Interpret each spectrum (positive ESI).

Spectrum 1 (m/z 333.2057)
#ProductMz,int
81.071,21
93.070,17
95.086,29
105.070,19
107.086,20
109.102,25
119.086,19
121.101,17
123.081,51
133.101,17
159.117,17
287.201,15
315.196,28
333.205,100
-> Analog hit: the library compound | CC1CCC2(CO)C(C(=O)O)=CCCC2C1(C)CCC(CO)CCO | [M+H-2H2O]+ | delta +13.9793 | +O -H2. Ion formula C20H29O4+. The link is tentative. tR 9.9 min.
Peak assignments: m/z 81.071 C6H9+; m/z 93.070 C7H9+; m/z 95.086 C7H11+; m/z 105.070 C8H9+; m/z 107.086 C8H11+; m/z 109.102 C8H13+; m/z 119.086 C9H11+; m/z 121.101 C9H13+; m/z 123.081 C8H11O+; m/z 133.101 C10H13+; m/z 159.117 C12H15+; m/z 287.201 C19H27O2+ (loss of CH2O2); m/z 315.196 C20H27O3+ (loss of H2O); m/z 333.205 C20H29O4+ precursor

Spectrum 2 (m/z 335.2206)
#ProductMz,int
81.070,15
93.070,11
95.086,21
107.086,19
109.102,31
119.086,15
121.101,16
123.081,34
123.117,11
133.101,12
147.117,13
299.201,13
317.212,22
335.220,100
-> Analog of 6-Oxocativic acid (CC1=CC(=O)C2C(C)(C)CCCC2(C)C1CCC(C)CC(=O)O); mass difference +13.9793, +O -H2. Likely C20H30O4, observed as [M+H]+. The formula is firmer than the structure. tR 10.1 min.
Peak assignments: m/z 81.070 C6H9+; m/z 93.070 C7H9+; m/z 95.086 C7H11+; m/z 107.086 C8H11+; m/z 109.102 C8H13+; m/z 119.086 C9H11+; m/z 121.101 C9H13+; m/z 123.081 C8H11O+; m/z 123.117 C9H15+; m/z 133.101 C10H13+; m/z 147.117 C11H15+; m/z 299.201 C20H27O2+ (loss of 2 H2O); m/z 317.212 C20H29O3+ (loss of H2O); m/z 335.220 C20H31O4+ precursor

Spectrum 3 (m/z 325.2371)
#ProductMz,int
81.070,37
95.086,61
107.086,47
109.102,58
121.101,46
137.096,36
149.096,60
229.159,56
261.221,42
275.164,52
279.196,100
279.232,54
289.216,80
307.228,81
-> Ion formula C19H33O4+; adduct and structure open. Confidence 1.00. tR 10.0 min.
Peak assignments: m/z 81.070 C6H9+; m/z 95.086 C7H11+; m/z 107.086 C8H11+; m/z 109.102 C8H13+; m/z 121.101 C9H13+; m/z 137.096 C9H13O+; m/z 149.096 C10H13O+; m/z 229.159 C16H21O+ (loss of C3H12O3); m/z 261.221 C18H29O+ (loss of CH2O2 + H2O); m/z 279.196 C17H27O3+ (loss of C2H6O); m/z 279.232 C18H31O2+ (loss of CH2O2); m/z 289.216 C19H29O2+ (loss of 2 H2O); m/z 307.228 C19H31O3+ (loss of H2O)

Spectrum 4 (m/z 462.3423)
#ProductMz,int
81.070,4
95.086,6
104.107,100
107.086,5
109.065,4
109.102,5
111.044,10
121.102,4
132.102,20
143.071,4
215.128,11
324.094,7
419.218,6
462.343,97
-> Ion formula C24H48NO7+; adduct and structure open. Confidence 0.91. tR 9.9 min.
Peak assignments: m/z 81.070 C6H9+; m/z 95.086 C7H11+; m/z 104.107 C5H14NO+; m/z 107.086 C8H11+; m/z 109.065 C7H9O+; m/z 109.102 C8H13+; m/z 111.044 C6H7O2+; m/z 121.102 C9H13+; m/z 132.102 C6H14NO2+; m/z 143.071 C7H11O3+; m/z 215.128 C11H19O4+; m/z 462.343 C24H48NO7+ precursor

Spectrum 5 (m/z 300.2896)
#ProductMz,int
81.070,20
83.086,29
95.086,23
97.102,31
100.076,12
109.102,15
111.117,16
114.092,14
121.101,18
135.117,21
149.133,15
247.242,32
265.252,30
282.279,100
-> Ion formula C18H38NO2+; adduct and structure open. Confidence 1.00. tR 10.2 min.
Peak assignments: m/z 81.070 C6H9+; m/z 83.086 C6H11+; m/z 95.086 C7H11+; m/z 97.102 C7H13+; m/z 100.076 C5H10NO+; m/z 109.102 C8H13+; m/z 111.117 C8H15+; m/z 114.092 C6H12NO+; m/z 121.101 C9H13+; m/z 135.117 C10H15+; m/z 149.133 C11H17+; m/z 247.242 C18H31+ (loss of 2 H2O + NH3); m/z 265.252 C18H33O+ (loss of H2O + NH3); m/z 282.279 C18H36NO+ (loss of H2O)

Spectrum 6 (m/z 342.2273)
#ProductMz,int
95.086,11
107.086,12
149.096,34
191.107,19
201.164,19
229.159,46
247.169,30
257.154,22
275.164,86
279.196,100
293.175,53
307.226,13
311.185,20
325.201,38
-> Ion formula C18H32NO5+; adduct and structure open. Confidence 1.00. tR 10.0 min.
Peak assignments: m/z 95.086 C7H11+; m/z 107.086 C8H11+; m/z 149.096 C10H13O+; m/z 201.164 C15H21+; m/z 229.159 C16H21O+; m/z 247.169 C16H23O2+ (loss of C2H9NO3); m/z 257.154 C17H21O2+ (loss of CH11NO3); m/z 275.164 C17H23O3+ (loss of CH9NO2); m/z 279.196 C17H27O3+ (loss of CH5NO2); m/z 293.175 C17H25O4+ (loss of CH7NO); m/z 311.185 C17H27O5+ (loss of CH5N); m/z 325.201 C18H29O5+ (loss of NH3)

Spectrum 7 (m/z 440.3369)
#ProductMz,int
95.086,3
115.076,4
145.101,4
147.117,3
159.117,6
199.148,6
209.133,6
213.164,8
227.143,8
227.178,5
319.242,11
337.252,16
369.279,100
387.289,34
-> Tentative: Cholic Acid, Methyl Ester (C25H42O5, [M+NH4]+), COC(=O)CCC(C)C1CCC2C3C(O)CC4CC(O)CCC4(C)C3CC(O)C12C, or a close isomer. Compound class: Lipids and lipid-like molecules / Steroids and steroid derivatives. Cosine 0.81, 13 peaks. tR 9.9 min.
Peak assignments: m/z 115.076 C6H11O2+; m/z 159.117 C12H15+; m/z 199.148 C15H19+; m/z 209.133 C16H17+; m/z 213.164 C16H21+; m/z 337.252 C24H33O+; m/z 369.279 C25H37O2+ (loss of H9NO3); m/z 387.289 C25H39O3+ (loss of 2 H2O + NH3)

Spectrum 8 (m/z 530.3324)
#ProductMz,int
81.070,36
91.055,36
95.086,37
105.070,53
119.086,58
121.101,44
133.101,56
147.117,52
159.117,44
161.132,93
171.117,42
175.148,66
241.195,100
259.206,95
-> Ion C27H48NO9+, likely [M+NH4]+ of C27H44O9; structure open. Confidence 0.97. tR 9.8 min.
Peak assignments: m/z 81.070 C6H9+; m/z 91.055 C7H7+; m/z 95.086 C7H11+; m/z 105.070 C8H9+; m/z 119.086 C9H11+; m/z 121.101 C9H13+; m/z 133.101 C10H13+; m/z 147.117 C11H15+; m/z 159.117 C12H15+; m/z 161.132 C12H17+; m/z 171.117 C13H15+; m/z 175.148 C13H19+; m/z 241.195 C18H25+; m/z 259.206 C18H27O+

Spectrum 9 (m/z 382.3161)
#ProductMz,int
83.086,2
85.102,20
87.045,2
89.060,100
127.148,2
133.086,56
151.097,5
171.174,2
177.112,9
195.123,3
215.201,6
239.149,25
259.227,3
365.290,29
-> Ion C19H44NO6+, likely [M+NH4]+ of C19H40O6; structure open. Likely class: Organooxygen compounds. Confidence 1.00. tR 10.0 min.
Chance of each structure for C19H40O6 [M+NH4]+: 3,6,9,12,15-Pentaoxatetracosan-1-ol, CCCCCCCCCOCCOCCOCCOCCOCCO: 0.30; CC(C)CCCCCCOCCOCCOCCOCCOCCO: 0.05; CCCCCC(C)CCOCCOCCOCCOCCOCCO: 0.03; not listed: 0.62
Peak assignments: m/z 85.102 C6H13+; m/z 89.060 C4H9O2+; m/z 133.086 C6H13O3+; m/z 151.097 C6H15O4+; m/z 177.112 C8H17O4+; m/z 239.149 C10H23O6+; m/z 365.290 C19H41O6+ (loss of NH3)

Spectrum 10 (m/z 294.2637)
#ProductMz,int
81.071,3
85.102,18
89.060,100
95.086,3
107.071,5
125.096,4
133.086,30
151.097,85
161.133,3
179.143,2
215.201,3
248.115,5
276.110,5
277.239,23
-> Ion C15H36NO4+, likely [M+NH4]+ of C15H32O4; structure open. Likely class: Organooxygen compounds. Confidence 0.98. tR 10.0 min.
Chance of each structure for C15H32O4 [M+NH4]+: 2-[2-(2-nonoxyethoxy)ethoxy]ethanol, CCCCCCCCCOCCOCCOCCO: 0.45; 2-[2-[2-(7-methyloctoxy)ethoxy]ethoxy]ethanol, CC(C)CCCCCCOCCOCCOCCO: 0.04; not listed: 0.51
Peak assignments: m/z 85.102 C6H13+; m/z 107.071 C4H11O3+; m/z 125.096 C8H13O+; m/z 151.097 C6H15O4+

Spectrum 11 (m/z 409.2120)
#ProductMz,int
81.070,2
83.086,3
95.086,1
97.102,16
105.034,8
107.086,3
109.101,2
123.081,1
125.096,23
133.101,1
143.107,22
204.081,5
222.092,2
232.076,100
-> Ion C24H29N2O4+, likely [M+NH4]+ of C24H25NO4; structure open. Likely class: Benzene and substituted derivatives. Confidence 0.95. tR 10.0 min.
Peak assignments: m/z 97.102 C7H13+; m/z 105.034 C7H5O+; m/z 125.096 C8H13O+; m/z 143.107 C8H15O2+; m/z 204.081 C15H10N+; m/z 232.076 C16H10NO+

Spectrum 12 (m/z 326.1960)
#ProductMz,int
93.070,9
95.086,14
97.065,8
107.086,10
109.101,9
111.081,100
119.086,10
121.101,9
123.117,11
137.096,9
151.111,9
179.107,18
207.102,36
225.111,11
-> Tentative composition C17H28NO5+. Confidence 0.88. tR 9.8 min.
Peak assignments: m/z 93.070 C7H9+; m/z 95.086 C7H11+; m/z 97.065 C6H9O+; m/z 107.086 C8H11+; m/z 109.101 C8H13+; m/z 111.081 C7H11O+; m/z 119.086 C9H11+; m/z 121.101 C9H13+; m/z 123.117 C9H15+; m/z 137.096 C9H13O+; m/z 151.111 C10H15O+; m/z 179.107 C11H15O2+; m/z 207.102 C12H15O3+; m/z 225.111 C12H17O4+

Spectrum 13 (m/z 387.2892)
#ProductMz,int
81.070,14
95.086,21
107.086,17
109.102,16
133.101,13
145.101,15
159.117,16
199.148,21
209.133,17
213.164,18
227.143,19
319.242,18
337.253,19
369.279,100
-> Ion formula C25H39O3+; adduct and structure open. Likely class: Steroids and steroid derivatives. Confidence 1.00. tR 9.9 min.
Peak assignments: m/z 81.070 C6H9+; m/z 95.086 C7H11+; m/z 107.086 C8H11+; m/z 109.102 C8H13+; m/z 133.101 C10H13+; m/z 145.101 C11H13+; m/z 159.117 C12H15+; m/z 199.148 C15H19+; m/z 209.133 C16H17+; m/z 213.164 C16H21+; m/z 227.143 C16H19O+; m/z 319.242 C24H31+ (loss of CH8O3); m/z 337.253 C24H33O+ (loss of CH6O2); m/z 369.279 C25H37O2+ (loss of H2O)

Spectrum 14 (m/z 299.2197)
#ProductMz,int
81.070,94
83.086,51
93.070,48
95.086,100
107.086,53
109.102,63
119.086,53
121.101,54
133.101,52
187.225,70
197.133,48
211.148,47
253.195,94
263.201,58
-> Ion C15H32NaO4+, likely [M+Na]+ of C15H32O4; structure open. This ion alone may not settle the call. Confidence 0.91. tR 10.0 min.
Peak assignments: m/z 81.070 C6H9+; m/z 83.086 C6H11+; m/z 93.070 C7H9+; m/z 95.086 C7H11+; m/z 107.086 C8H11+; m/z 109.102 C8H13+; m/z 119.086 C9H11+; m/z 121.101 C9H13+; m/z 133.101 C10H13+

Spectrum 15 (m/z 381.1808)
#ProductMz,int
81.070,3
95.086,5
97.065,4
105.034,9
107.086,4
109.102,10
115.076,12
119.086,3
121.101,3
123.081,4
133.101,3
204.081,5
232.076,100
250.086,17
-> Ion C22H25N2O4+, likely [M+NH4]+ of C22H21NO4; structure open. Likely class: Benzene and substituted derivatives. Confidence 0.93. tR 9.8 min.
Chance of each structure for C22H21NO4 [M+NH4]+: CCC(COC(=O)C(C#N)=C(c1ccccc1)c1ccccc1)CC(=O)O: 0.35; N#CC(C(=O)OCCCCCC(=O)O)=C(c1ccccc1)c1ccccc1 (in silico): 0.13; not listed: 0.52
Peak assignments: m/z 95.086 C7H11+; m/z 105.034 C7H5O+; m/z 107.086 C8H11+; m/z 109.102 C8H13+; m/z 115.076 C6H11O2+; m/z 123.081 C8H11O+; m/z 204.081 C15H10N+; m/z 232.076 C16H10NO+; m/z 250.086 C16H12NO2+

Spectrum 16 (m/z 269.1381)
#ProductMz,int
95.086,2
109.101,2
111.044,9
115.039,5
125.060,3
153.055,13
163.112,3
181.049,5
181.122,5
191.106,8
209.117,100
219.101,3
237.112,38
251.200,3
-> Ion formula C14H21O5+; adduct and structure open. Confidence 1.00. tR 10.1 min.
Peak assignments: m/z 111.044 C6H7O2+; m/z 115.039 C5H7O3+; m/z 153.055 C8H9O3+; m/z 181.049 C9H9O4+ (loss of C5H12O); m/z 181.122 C11H17O2+ (loss of C3H4O3); m/z 191.106 C12H15O2+ (loss of C2H6O3); m/z 209.117 C12H17O3+ (loss of C2H4O2); m/z 237.112 C13H17O4+ (loss of CH4O)

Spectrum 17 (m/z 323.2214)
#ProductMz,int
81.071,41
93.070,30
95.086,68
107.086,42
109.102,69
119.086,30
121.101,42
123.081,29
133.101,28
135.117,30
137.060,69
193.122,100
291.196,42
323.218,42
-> Ion formula C19H31O4+; adduct and structure open. Confidence 1.00. tR 10.2 min.
Peak assignments: m/z 81.071 C6H9+; m/z 93.070 C7H9+; m/z 95.086 C7H11+; m/z 107.086 C8H11+; m/z 109.102 C8H13+; m/z 119.086 C9H11+; m/z 121.101 C9H13+; m/z 123.081 C8H11O+; m/z 133.101 C10H13+; m/z 135.117 C10H15+; m/z 137.060 C8H9O2+; m/z 193.122 C12H17O2+; m/z 291.196 C18H27O3+ (loss of CH4O)

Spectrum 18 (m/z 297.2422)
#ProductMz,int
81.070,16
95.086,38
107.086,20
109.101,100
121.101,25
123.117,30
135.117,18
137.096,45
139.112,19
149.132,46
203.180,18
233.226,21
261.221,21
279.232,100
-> Ion C18H33O3+, likely [M+H]+ of C18H32O3; structure open. Confidence 0.76. tR 10.2 min.
Peak assignments: m/z 81.070 C6H9+; m/z 95.086 C7H11+; m/z 107.086 C8H11+; m/z 109.101 C8H13+; m/z 121.101 C9H13+; m/z 123.117 C9H15+; m/z 135.117 C10H15+; m/z 137.096 C9H13O+; m/z 139.112 C9H15O+; m/z 149.132 C11H17+; m/z 203.180 C15H23+ (loss of C3H10O3); m/z 233.226 C17H29+ (loss of CH2O2 + H2O); m/z 261.221 C18H29O+ (loss of 2 H2O); m/z 279.232 C18H31O2+ (loss of H2O)

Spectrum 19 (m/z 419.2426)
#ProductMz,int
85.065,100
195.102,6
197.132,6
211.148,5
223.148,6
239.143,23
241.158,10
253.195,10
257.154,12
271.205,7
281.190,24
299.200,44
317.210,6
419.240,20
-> Ion formula C24H35O6+; adduct and structure open. Confidence 1.00. tR 9.7 min.
Peak assignments: m/z 85.065 C5H9O+; m/z 195.102 C11H15O3+; m/z 197.132 C15H17+; m/z 211.148 C16H19+; m/z 223.148 C17H19+; m/z 239.143 C17H19O+; m/z 241.158 C17H21O+; m/z 253.195 C19H25+; m/z 257.154 C17H21O2+; m/z 271.205 C19H27O+; m/z 281.190 C20H25O+; m/z 299.200 C20H27O2+; m/z 419.240 C24H35O6+ precursor

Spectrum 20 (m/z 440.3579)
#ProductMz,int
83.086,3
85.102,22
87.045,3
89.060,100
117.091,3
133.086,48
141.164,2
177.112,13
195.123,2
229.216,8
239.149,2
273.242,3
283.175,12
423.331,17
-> Ion C22H50NO7+, likely [M+NH4]+ of C22H46O7; structure open. Likely class: Organooxygen compounds. Confidence 1.00. tR 10.3 min.
Chance of each structure for C22H46O7 [M+NH4]+: CCCCCCCCCCOCCOCCOCCOCCOCCOCCO: 0.45; CC(C)CCCCCCCOCCOCCOCCOCCOCCOCCO: 0.06; not listed: 0.49
Peak assignments: m/z 85.102 C6H13+; m/z 89.060 C4H9O2+; m/z 133.086 C6H13O3+; m/z 177.112 C8H17O4+; m/z 229.216 C14H29O2+; m/z 283.175 C12H27O7+; m/z 423.331 C22H47O7+ (loss of NH3)

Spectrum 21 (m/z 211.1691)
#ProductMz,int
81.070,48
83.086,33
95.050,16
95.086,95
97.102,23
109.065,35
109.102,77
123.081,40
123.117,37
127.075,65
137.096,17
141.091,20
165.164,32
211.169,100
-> Ion C13H23O2+, likely [M+H]+ of C13H22O2; structure open. Confidence 0.98. tR 10.1 min.
Peak assignments: m/z 81.070 C6H9+; m/z 83.086 C6H11+; m/z 95.050 C6H7O+; m/z 95.086 C7H11+; m/z 97.102 C7H13+; m/z 109.065 C7H9O+; m/z 109.102 C8H13+; m/z 123.081 C8H11O+ (loss of C5H12O); m/z 123.117 C9H15+ (loss of C4H8O2); m/z 127.075 C7H11O2+ (loss of C6H12); m/z 137.096 C9H13O+ (loss of C4H10O); m/z 141.091 C8H13O2+ (loss of C5H10); m/z 165.164 C12H21+ (loss of CH2O2); m/z 211.169 C13H23O2+ precursor

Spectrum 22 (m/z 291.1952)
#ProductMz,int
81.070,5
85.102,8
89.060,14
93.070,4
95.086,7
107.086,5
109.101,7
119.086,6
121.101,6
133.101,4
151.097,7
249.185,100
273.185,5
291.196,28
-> Ion formula C18H27O3+; adduct and structure open. Confidence 1.00. tR 10.1 min.
Peak assignments: m/z 81.070 C6H9+; m/z 85.102 C6H13+; m/z 93.070 C7H9+; m/z 95.086 C7H11+; m/z 107.086 C8H11+; m/z 109.101 C8H13+; m/z 119.086 C9H11+; m/z 121.101 C9H13+; m/z 133.101 C10H13+; m/z 249.185 C16H25O2+ (loss of C2H2O); m/z 273.185 C18H25O2+ (loss of H2O); m/z 291.196 C18H27O3+ precursor

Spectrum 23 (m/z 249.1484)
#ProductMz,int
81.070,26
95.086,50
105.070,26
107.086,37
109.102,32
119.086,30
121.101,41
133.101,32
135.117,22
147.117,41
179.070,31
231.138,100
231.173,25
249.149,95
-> Ion C15H21O3+, likely [M+H]+ of C15H20O3; structure open. Confidence 0.76. tR 9.8 min.
Peak assignments: m/z 81.070 C6H9+; m/z 95.086 C7H11+; m/z 105.070 C8H9+; m/z 107.086 C8H11+; m/z 109.102 C8H13+; m/z 119.086 C9H11+; m/z 121.101 C9H13+; m/z 133.101 C10H13+; m/z 135.117 C10H15+; m/z 147.117 C11H15+; m/z 179.070 C10H11O3+ (loss of C5H10); m/z 231.138 C15H19O2+ (loss of H2O); m/z 249.149 C15H21O3+ precursor

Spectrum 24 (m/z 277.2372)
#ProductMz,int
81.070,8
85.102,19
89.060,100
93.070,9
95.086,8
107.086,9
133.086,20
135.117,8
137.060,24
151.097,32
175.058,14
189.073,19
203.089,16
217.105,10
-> Ion C15H33O4+, likely [M+H]+ of C15H32O4; structure open. Confidence 0.95. tR 10.0 min.
Chance of each structure for C15H32O4 [M+H]+: 2-[2-(2-nonoxyethoxy)ethoxy]ethanol, CCCCCCCCCOCCOCCOCCO: 0.44; not listed: 0.56
Peak assignments: m/z 81.070 C6H9+; m/z 85.102 C6H13+; m/z 93.070 C7H9+; m/z 95.086 C7H11+; m/z 107.086 C8H11+; m/z 135.117 C10H15+; m/z 151.097 C6H15O4+

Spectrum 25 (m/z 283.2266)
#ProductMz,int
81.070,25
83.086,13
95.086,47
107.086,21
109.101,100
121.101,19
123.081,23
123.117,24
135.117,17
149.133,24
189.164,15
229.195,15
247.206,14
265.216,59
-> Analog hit: FA 18:2;O | [M+H]+ | delta -14.0157 | -CH2. Ion C17H31O3+, neutral C17H30O3. The link is tentative. tR 10.0 min.
Peak assignments: m/z 81.070 C6H9+; m/z 83.086 C6H11+; m/z 95.086 C7H11+; m/z 107.086 C8H11+; m/z 109.101 C8H13+; m/z 121.101 C9H13+; m/z 123.117 C9H15+; m/z 135.117 C10H15+; m/z 149.133 C11H17+; m/z 229.195 C17H25+ (loss of 3 H2O); m/z 247.206 C17H27O+ (loss of 2 H2O); m/z 265.216 C17H29O2+ (loss of H2O)

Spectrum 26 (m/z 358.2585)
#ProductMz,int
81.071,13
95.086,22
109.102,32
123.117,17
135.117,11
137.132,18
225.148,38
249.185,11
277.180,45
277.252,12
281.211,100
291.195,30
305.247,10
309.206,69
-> Ion formula C19H36NO5+; adduct and structure open. Confidence 1.00. tR 10.3 min.
Peak assignments: m/z 81.071 C6H9+; m/z 95.086 C7H11+; m/z 109.102 C8H13+; m/z 123.117 C9H15+; m/z 135.117 C10H15+; m/z 137.132 C10H17+; m/z 225.148 C13H21O3+; m/z 249.185 C16H25O2+; m/z 277.180 C17H25O3+ (loss of C2H11NO2); m/z 281.211 C17H29O3+ (loss of C2H7NO2); m/z 291.195 C18H27O3+ (loss of CH9NO2); m/z 309.206 C18H29O4+ (loss of CH7NO)

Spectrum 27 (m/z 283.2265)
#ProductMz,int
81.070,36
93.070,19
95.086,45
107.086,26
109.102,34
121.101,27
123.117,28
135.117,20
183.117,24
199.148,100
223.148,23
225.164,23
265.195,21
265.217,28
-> Tentative composition C17H31O3+. Confidence 0.86. tR 10.3 min.
Peak assignments: m/z 81.070 C6H9+; m/z 93.070 C7H9+; m/z 95.086 C7H11+; m/z 107.086 C8H11+; m/z 109.102 C8H13+; m/z 121.101 C9H13+; m/z 123.117 C9H15+; m/z 135.117 C10H15+; m/z 199.148 C15H19+ (loss of C2H12O3); m/z 265.217 C17H29O2+ (loss of H2O)

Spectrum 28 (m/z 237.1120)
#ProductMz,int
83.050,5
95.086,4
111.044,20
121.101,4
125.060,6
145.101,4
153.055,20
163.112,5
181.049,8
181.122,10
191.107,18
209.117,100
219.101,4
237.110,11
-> Ion formula C13H17O4+; adduct and structure open. Confidence 0.99. tR 10.1 min.
Peak assignments: m/z 83.050 C5H7O+; m/z 95.086 C7H11+; m/z 111.044 C6H7O2+; m/z 121.101 C9H13+; m/z 125.060 C7H9O2+; m/z 153.055 C8H9O3+ (loss of C5H8O); m/z 163.112 C11H15O+ (loss of C2H2O3); m/z 181.049 C9H9O4+ (loss of C4H8); m/z 181.122 C11H17O2+ (loss of C2O2); m/z 191.107 C12H15O2+ (loss of CH2O2); m/z 209.117 C12H17O3+ (loss of CO); m/z 237.110 C13H17O4+ precursor

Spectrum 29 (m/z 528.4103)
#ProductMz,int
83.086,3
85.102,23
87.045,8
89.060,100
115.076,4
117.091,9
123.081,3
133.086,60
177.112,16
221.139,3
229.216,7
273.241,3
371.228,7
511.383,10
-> Ion C26H58NO9+, likely [M+NH4]+ of C26H54O9; structure open. Likely class: Organooxygen compounds. Confidence 0.99. tR 10.3 min.
Chance of each structure for C26H54O9 [M+NH4]+: CCCCCCCCCCOCCOCCOCCOCCOCCOCCOCCOCCO: 0.46; CC(C)CCCCCCCOCCOCCOCCOCCOCCOCCOCCOCCO: 0.05; not listed: 0.49
Peak assignments: m/z 85.102 C6H13+; m/z 87.045 C4H7O2+; m/z 89.060 C4H9O2+; m/z 115.076 C6H11O2+; m/z 117.091 C6H13O2+; m/z 133.086 C6H13O3+; m/z 177.112 C8H17O4+; m/z 229.216 C14H29O2+; m/z 371.228 C16H35O9+; m/z 511.383 C26H55O9+ (loss of NH3)

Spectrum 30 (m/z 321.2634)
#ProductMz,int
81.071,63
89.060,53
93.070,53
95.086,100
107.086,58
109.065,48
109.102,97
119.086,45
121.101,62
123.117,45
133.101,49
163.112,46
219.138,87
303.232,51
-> Ion C17H37O5+, likely [M+H]+ of C17H36O5; structure open. Confidence 0.97. tR 10.0 min.
Chance of each structure for C17H36O5 [M+H]+: 2-[2-[2-(2-nonoxyethoxy)ethoxy]ethoxy]ethanol, CCCCCCCCCOCCOCCOCCOCCO: 0.18; not listed: 0.82
Peak assignments: m/z 81.071 C6H9+; m/z 93.070 C7H9+; m/z 95.086 C7H11+; m/z 107.086 C8H11+; m/z 109.065 C7H9O+; m/z 109.102 C8H13+; m/z 119.086 C9H11+; m/z 121.101 C9H13+; m/z 123.117 C9H15+; m/z 133.101 C10H13+; m/z 163.112 C11H15O+

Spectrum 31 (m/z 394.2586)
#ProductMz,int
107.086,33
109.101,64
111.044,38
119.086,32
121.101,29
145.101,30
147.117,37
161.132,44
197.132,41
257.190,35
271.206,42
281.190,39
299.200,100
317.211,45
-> Ion formula C22H36NO5+; adduct and structure open. Confidence 1.00. tR 10.2 min.
Peak assignments: m/z 107.086 C8H11+; m/z 109.101 C8H13+; m/z 111.044 C6H7O2+; m/z 119.086 C9H11+; m/z 121.101 C9H13+; m/z 145.101 C11H13+; m/z 147.117 C11H15+; m/z 161.132 C12H17+; m/z 197.132 C15H17+; m/z 257.190 C18H25O+; m/z 271.206 C19H27O+; m/z 281.190 C20H25O+; m/z 299.200 C20H27O2+ (loss of C2H9NO3); m/z 317.211 C20H29O3+ (loss of C2H7NO2)

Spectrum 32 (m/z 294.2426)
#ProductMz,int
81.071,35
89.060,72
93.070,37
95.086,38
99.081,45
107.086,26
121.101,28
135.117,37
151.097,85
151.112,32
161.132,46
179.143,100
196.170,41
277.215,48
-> Ion formula C18H32NO2+; adduct and structure open. Confidence 0.91. tR 10.0 min.
Peak assignments: m/z 81.071 C6H9+; m/z 93.070 C7H9+; m/z 95.086 C7H11+; m/z 99.081 C6H11O+; m/z 107.086 C8H11+; m/z 121.101 C9H13+; m/z 135.117 C10H15+; m/z 151.112 C10H15O+; m/z 161.132 C12H17+; m/z 179.143 C12H19O+; m/z 196.170 C12H22NO+ (loss of C6H10O)

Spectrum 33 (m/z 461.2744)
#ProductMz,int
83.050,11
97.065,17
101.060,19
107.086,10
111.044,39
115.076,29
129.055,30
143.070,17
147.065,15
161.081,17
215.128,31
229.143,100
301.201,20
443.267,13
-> Ion C23H41O9+, likely [M+H]+ of C23H40O9; structure open. Confidence 0.94. tR 9.8 min.
Peak assignments: m/z 83.050 C5H7O+; m/z 97.065 C6H9O+; m/z 101.060 C5H9O2+; m/z 107.086 C8H11+; m/z 111.044 C6H7O2+; m/z 115.076 C6H11O2+; m/z 129.055 C6H9O3+; m/z 143.070 C7H11O3+; m/z 147.065 C6H11O4+; m/z 161.081 C7H13O4+; m/z 215.128 C11H19O4+; m/z 229.143 C12H21O4+; m/z 301.201 C16H29O5+

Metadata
Source given for the study: environmental samples
Instrument: Q Exactive
Extract: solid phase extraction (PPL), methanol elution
Depth (m): 12.1
Setting: nearshore
Method: C18 reverse phase, Q Exactive
Material: seawater dissolved organic matter
Study: DOM samples from Aruba 2019
Repository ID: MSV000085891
